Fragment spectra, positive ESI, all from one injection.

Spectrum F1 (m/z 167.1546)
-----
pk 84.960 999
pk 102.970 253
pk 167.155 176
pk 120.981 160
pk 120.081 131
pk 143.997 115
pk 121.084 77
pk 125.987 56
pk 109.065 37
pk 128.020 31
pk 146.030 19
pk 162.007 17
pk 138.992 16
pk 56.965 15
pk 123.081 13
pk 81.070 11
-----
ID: Unknown. RT = 97 s

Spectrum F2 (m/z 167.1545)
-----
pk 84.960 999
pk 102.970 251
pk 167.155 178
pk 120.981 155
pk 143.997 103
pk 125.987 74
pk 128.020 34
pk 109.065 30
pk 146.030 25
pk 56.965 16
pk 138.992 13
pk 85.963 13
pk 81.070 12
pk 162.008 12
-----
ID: No confident match or formula. RT = 82 s

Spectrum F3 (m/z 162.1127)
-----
pk 162.113 999 "C7H16NO3+ (precursor)"
pk 103.039 206 "C4H7O3+ (C3H9N lost)"
pk 60.081 166 "C3H10N+"
pk 84.960 74
pk 85.029 52 "C4H5O2+ (C3H11NO lost)"
pk 102.091 45 "C5H12NO+ (C2H4O2 lost)"
pk 102.970 20
pk 120.981 12
pk 104.042 10
pk 143.997 9
pk 128.951 9
pk 117.980 7
pk 61.085 6
pk 125.987 6
pk 114.957 6
pk 105.070 6
pk 116.071 5
pk 72.045 5
pk 146.962 5
pk 72.081 5
-----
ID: Ion formula C7H16NO3+; adduct and structure open. Class: Organonitrogen compounds. Estimated probability 1.00. RT = 50 s

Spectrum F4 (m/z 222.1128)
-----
pk 222.113 999 "C12H16NO3+ (precursor)"
pk 58.066 523 "C3H8N+"
pk 119.049 498 "C8H7O+"
pk 178.123 446 "C11H16NO+ (CO2 lost)"
pk 155.975 150
pk 135.044 126 "C8H7O2+ (C4H9NO lost)"
pk 91.054 121 "C7H7+"
pk 165.055 104 "C9H9O3+ (C3H7N lost)"
pk 163.039 100 "C9H7O3+ (C3H9N lost)"
pk 61.040 75
pk 200.973 75
pk 93.070 64 "C7H9+"
pk 177.957 61
pk 141.959 59
pk 164.921 50
pk 121.065 47 "C8H9O+"
pk 59.073 47
pk 179.127 44
pk 164.930 39
pk 113.964 35
pk 159.969 34
pk 156.983 32
-----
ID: Ion formula C12H16NO3+; adduct and structure open. Estimated probability 1.00. RT = 60 s

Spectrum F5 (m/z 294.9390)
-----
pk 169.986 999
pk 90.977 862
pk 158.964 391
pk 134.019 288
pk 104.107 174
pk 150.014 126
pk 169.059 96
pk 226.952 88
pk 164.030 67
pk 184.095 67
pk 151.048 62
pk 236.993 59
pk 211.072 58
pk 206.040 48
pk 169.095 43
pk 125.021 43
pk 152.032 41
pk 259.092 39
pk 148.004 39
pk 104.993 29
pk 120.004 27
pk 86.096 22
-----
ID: No annotation. RT = 37 s

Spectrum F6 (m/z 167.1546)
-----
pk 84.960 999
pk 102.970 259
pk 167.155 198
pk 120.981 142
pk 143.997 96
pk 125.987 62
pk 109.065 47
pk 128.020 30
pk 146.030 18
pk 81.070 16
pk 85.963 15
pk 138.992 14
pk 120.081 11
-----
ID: No annotation. RT = 108 s

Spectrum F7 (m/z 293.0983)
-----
pk 160.061 999 "C6H10NO4+ (piece *CCN(CC(=O)O)CC(=O)O)"
pk 132.066 616 "C5H10NO3+"
pk 293.098 122 "C10H17N2O8+ (precursor)"
pk 276.144 98
pk 88.039 76 "C3H6NO2+"
pk 258.134 74
pk 114.055 72 "C5H8NO2+"
pk 161.064 61
pk 230.139 55
pk 86.060 40 "C4H8NO+"
pk 74.060 34
pk 102.055 33 "C4H8NO2+"
pk 133.069 28
pk 247.093 28 "C9H15N2O6+ (CH2O2 lost)"
pk 132.102 25 "C6H14NO2+"
pk 86.097 22
pk 60.045 18
pk 212.128 16
pk 90.977 11
-----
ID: [M+H]+, C10H16N2O8, O=C(O)CN(CCN(CC(=O)O)CC(=O)O)CC(=O)O, EDTA [level 2]. RT = 64 s

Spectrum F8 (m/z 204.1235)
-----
pk 85.029 999 "C4H5O2+ acylcarnitine marker"
pk 204.123 480 "C9H18NO4+ (precursor)"
pk 145.050 165 "C6H9O4+ (piece *CC(CC(=O)O)OC(C)=O)"
pk 60.081 161 "C3H10N+ protonated trimethylamine"
pk 86.032 46
pk 144.102 30 "C7H14NO2+ (C2H4O2 lost)"
pk 158.118 27
pk 146.053 10
-----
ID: Acetylcarnitine, C9H18NO4, [M]+, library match (level 2). SMILES CC(=O)OC(CC(=O)O)C[N+](C)(C)C Lipid shorthand: CAR 2:0. Belongs to Lipids and lipid-like molecules / Fatty Acyls. RT = 54 s

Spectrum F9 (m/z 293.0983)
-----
pk 160.061 999 "C6H10NO4+ (piece *CCN(CC(=O)O)CC(=O)O)"
pk 132.066 550 "C5H10NO3+"
pk 293.098 108 "C10H17N2O8+ (precursor)"
pk 161.064 72
pk 114.055 48 "C5H8NO2+"
pk 90.977 43
pk 88.039 42 "C3H6NO2+"
pk 86.060 40 "C4H8NO+"
pk 247.093 24 "C9H15N2O6+ (CH2O2 lost)"
pk 102.055 21 "C4H8NO2+"
pk 164.921 21
pk 80.948 20
pk 74.060 19 "C3H8NO+"
pk 133.069 18
pk 60.045 17 "C2H6NO+"
pk 158.964 12
pk 284.903 10
pk 265.331 10
-----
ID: Neutral formula C10H16N2O8 ([M+H]+); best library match EDTA, SMILES C(=O)(O)CN(CCN(CC(=O)O)CC(=O)O)CC(=O)O. Class: Carboxylic acids and derivatives. RT = 105 s

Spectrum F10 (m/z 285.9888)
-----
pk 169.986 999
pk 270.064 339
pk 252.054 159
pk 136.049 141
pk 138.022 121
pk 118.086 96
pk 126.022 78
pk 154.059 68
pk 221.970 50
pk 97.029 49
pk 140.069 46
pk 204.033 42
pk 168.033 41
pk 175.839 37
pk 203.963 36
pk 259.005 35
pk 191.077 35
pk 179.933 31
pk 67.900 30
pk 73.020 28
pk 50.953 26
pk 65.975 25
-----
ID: Not annotated. RT = 39 s

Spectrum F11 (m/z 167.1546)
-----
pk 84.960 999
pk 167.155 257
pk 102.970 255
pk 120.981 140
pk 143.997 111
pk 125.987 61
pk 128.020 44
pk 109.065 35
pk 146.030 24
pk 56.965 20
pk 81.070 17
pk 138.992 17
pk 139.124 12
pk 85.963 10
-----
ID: Not annotated. RT = 31 s

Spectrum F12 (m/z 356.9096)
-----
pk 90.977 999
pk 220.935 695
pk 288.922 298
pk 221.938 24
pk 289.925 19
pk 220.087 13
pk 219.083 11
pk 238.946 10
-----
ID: Unassigned. RT = 35 s

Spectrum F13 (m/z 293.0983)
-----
pk 160.061 999 "C6H10NO4+ (piece *CCN(CC(=O)O)CC(=O)O)"
pk 132.066 603 "C5H10NO3+"
pk 293.098 115 "C10H17N2O8+ (precursor)"
pk 114.055 70 "C5H8NO2+"
pk 161.064 62
pk 88.040 48 "C3H6NO2+"
pk 90.977 48
pk 86.060 44 "C4H8NO+"
pk 74.060 36 "C3H8NO+"
pk 164.921 34
pk 133.070 33
pk 247.093 25 "C9H15N2O6+ (CH2O2 lost)"
pk 102.055 20 "C4H8NO2+"
pk 60.045 16 "C2H6NO+"
pk 80.948 13
pk 286.248 11
pk 158.965 11
pk 73.089 10
-----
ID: Neutral formula C10H16N2O8 ([M+H]+); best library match EDTA, SMILES O=C(O)CN(CCN(CC(=O)O)CC(=O)O)CC(=O)O. RT = 115 s

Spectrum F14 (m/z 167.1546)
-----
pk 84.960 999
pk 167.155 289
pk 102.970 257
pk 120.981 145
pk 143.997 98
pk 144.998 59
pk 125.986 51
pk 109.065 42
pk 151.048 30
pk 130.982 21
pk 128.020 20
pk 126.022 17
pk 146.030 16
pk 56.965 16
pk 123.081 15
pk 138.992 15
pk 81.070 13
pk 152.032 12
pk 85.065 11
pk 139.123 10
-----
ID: Unassigned. RT = 46 s

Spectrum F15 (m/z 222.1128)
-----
pk 222.113 999 "C12H16NO3+ (precursor)"
pk 178.123 413 "C11H16NO+ (CO2 lost)"
pk 119.049 377 "C8H7O+"
pk 58.066 336 "C3H8N+"
pk 91.054 116 "C7H7+"
pk 165.055 107 "C9H9O3+ (C3H7N lost)"
pk 163.039 103 "C9H7O3+ (C3H9N lost)"
pk 135.044 90 "C8H7O2+ (C4H9NO lost)"
pk 200.973 73
pk 177.957 70
pk 93.070 70 "C7H9+"
pk 155.975 69
pk 179.126 57
pk 121.065 49 "C8H9O+"
pk 177.066 49
pk 175.087 45
pk 113.964 42
pk 156.983 40
pk 59.073 39
pk 120.053 35
pk 159.969 26
pk 164.921 26
-----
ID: Ion formula C12H16NO3+; adduct and structure open. Estimated probability 1.00. RT = 100 s

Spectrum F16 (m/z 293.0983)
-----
pk 160.061 999 "C6H10NO4+ (piece *CCN(CC(=O)O)CC(=O)O)"
pk 132.066 567 "C5H10NO3+"
pk 293.098 108 "C10H17N2O8+ (precursor)"
pk 161.064 85
pk 114.055 65 "C5H8NO2+"
pk 88.039 54 "C3H6NO2+"
pk 86.060 47 "C4H8NO+"
pk 133.069 31
pk 247.093 27 "C9H15N2O6+ (CH2O2 lost)"
pk 74.060 26 "C3H8NO+"
pk 90.977 24
pk 102.055 22 "C4H8NO2+"
pk 164.921 13
pk 134.045 12 "C4H8NO4+ (piece *N(CC(=O)O)CC(=O)O)"
pk 60.045 10 "C2H6NO+"
-----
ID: Putatively EDTA (C10H16N2O8, [M+H]+): O=C(O)CN(CCN(CC(=O)O)CC(=O)O)CC(=O)O. RT = 25 s

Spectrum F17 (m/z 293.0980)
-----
pk 160.061 999 "C6H10NO4+ (piece *CCN(CC(=O)O)CC(=O)O)"
pk 132.066 584 "C5H10NO3+"
pk 293.098 117 "C10H17N2O8+ (precursor)"
pk 88.039 84 "C3H6NO2+"
pk 114.055 73 "C5H8NO2+"
pk 276.091 71
pk 161.064 68
pk 86.060 54 "C4H8NO+"
pk 80.948 44
pk 133.069 38
pk 150.059 37
pk 133.032 31
pk 102.055 31 "C4H8NO2+"
pk 74.060 29 "C3H8NO+"
pk 276.108 24
pk 230.085 22
pk 248.095 21
pk 81.034 21
pk 247.093 18 "C9H15N2O6+ (CH2O2 lost)"
pk 56.050 17 "C3H6N+"
pk 104.053 17
pk 258.097 14
-----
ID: Level 2: EDTA | C10H16N2O8 | [M+H]+ | O=C(O)CN(CCN(CC(=O)O)CC(=O)O)CC(=O)O. RT = 42 s

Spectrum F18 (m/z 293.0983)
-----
pk 160.061 999 "C6H10NO4+ (piece *CCN(CC(=O)O)CC(=O)O)"
pk 132.066 570 "C5H10NO3+"
pk 293.098 104 "C10H17N2O8+ (precursor)"
pk 161.064 75
pk 114.055 58 "C5H8NO2+"
pk 86.060 45 "C4H8NO+"
pk 88.039 39 "C3H6NO2+"
pk 90.977 38
pk 133.069 33
pk 247.093 25 "C9H15N2O6+ (CH2O2 lost)"
pk 102.055 23 "C4H8NO2+"
pk 158.965 21
pk 164.921 18
pk 74.060 17 "C3H8NO+"
pk 60.045 12 "C2H6NO+"
pk 134.045 11 "C4H8NO4+ (piece *N(CC(=O)O)CC(=O)O)"
-----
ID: EDTA, C10H16N2O8, [M+H]+, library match (level 2). SMILES O=C(O)CN(CCN(CC(=O)O)CC(=O)O)CC(=O)O. Compound class: Organic acids and derivatives / Carboxylic acids and derivatives. RT = 94 s

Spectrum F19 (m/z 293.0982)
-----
pk 160.061 999 "C6H10NO4+ (piece *CCN(CC(=O)O)CC(=O)O)"
pk 132.066 589 "C5H10NO3+"
pk 293.098 107 "C10H17N2O8+ (precursor)"
pk 161.064 72
pk 114.055 57 "C5H8NO2+"
pk 88.039 45 "C3H6NO2+"
pk 86.060 42 "C4H8NO+"
pk 133.069 31
pk 74.060 28 "C3H8NO+"
pk 102.055 23 "C4H8NO2+"
pk 247.092 22 "C9H15N2O6+ (CH2O2 lost)"
pk 90.977 13
pk 60.045 13 "C2H6NO+"
-----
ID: Level 2: EDTA | C10H16N2O8 | [M+H]+ | O=C(O)CN(CCN(CC(=O)O)CC(=O)O)CC(=O)O. Belongs to Organic acids and derivatives > Carboxylic acids and derivatives. RT = 4 s

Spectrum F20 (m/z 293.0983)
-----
pk 160.061 999 "C6H10NO4+ (piece *CCN(CC(=O)O)CC(=O)O)"
pk 132.066 617 "C5H10NO3+"
pk 293.098 113 "C10H17N2O8+ (precursor)"
pk 161.064 69
pk 114.055 61 "C5H8NO2+"
pk 86.060 45 "C4H8NO+"
pk 88.039 43 "C3H6NO2+"
pk 90.977 38
pk 161.032 36
pk 74.060 27 "C3H8NO+"
pk 133.069 26
pk 102.055 25 "C4H8NO2+"
pk 247.092 21 "C9H15N2O6+ (CH2O2 lost)"
pk 161.070 15
pk 80.948 15
pk 60.045 14 "C2H6NO+"
pk 164.921 12
-----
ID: C10H16N2O8, seen as [M+H]+. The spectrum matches EDTA, O=C(O)CN(CCN(CC(=O)O)CC(=O)O)CC(=O)O (MSI level 2). RT = 74 s

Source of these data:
Source: Rattus norvegicus
MS platform: Q Exactive
Time: baseline
Sex: male
Project: Nicotine Feeding Response Metabolomics
